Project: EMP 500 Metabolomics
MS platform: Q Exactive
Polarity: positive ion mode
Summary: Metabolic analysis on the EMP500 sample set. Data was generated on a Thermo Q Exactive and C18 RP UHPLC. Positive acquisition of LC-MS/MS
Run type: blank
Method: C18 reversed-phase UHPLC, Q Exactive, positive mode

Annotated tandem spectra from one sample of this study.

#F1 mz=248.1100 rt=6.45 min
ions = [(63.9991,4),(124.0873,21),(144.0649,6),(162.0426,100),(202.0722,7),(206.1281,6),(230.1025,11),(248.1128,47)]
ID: No annotation.

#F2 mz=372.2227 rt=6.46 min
ions = [(73.0286,69,"C3H5O2+"),(87.0442,2),(89.0597,100,"C4H9O2+"),(90.0631,1),(117.0546,1),(133.0859,70),(134.0892,1),(177.1120,15,"C8H17O4+"),(205.1068,4),(221.1382,1),(239.1484,4),(283.1735,2),(327.2011,27,"C14H31O8+"),(328.2036,2),(355.1970,5,"C15H31O9+")]
ID: C15H34NO9+; most likely C15H30O9 as [M+NH4]+. No structure assigned.
Candidates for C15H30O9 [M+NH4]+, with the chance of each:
O=COCCOCCOCCOCCOCCOCCOCCO (in silico): 22%
O=C(O)CCOCCOCCOCCOCCOCCOCCO: 5%
not listed: 73%

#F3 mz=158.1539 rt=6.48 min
ions = [(56.0498,2,"C3H6N+"),(57.0704,9,"C4H9+"),(58.0656,2,"C3H8N+"),(60.0448,9,"C2H6NO+"),(94.9435,3),(98.0600,3),(99.0805,12,"C6H11O+"),(99.0918,2),(100.0757,21,"C5H10NO+"),(102.0912,39,"C5H12NO+"),(112.1120,3,"C7H14N+"),(117.9595,11),(128.0617,2),(128.0704,16),(135.9702,3),(158.1541,100,"precursor")]
ID: C9H20NO+; most likely C9H19NO as [M+H]+. No structure assigned.
Candidates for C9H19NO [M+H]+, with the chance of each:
N,N-dibutylformamide, CCCCN(C=O)CCCC: 8%
N-heptylacetamide, CCCCCCCNC(C)=O: 5%
3-methyl-N-propylpentanamide, CCCNC(=O)CC(C)CC: 5%
not listed: 82%
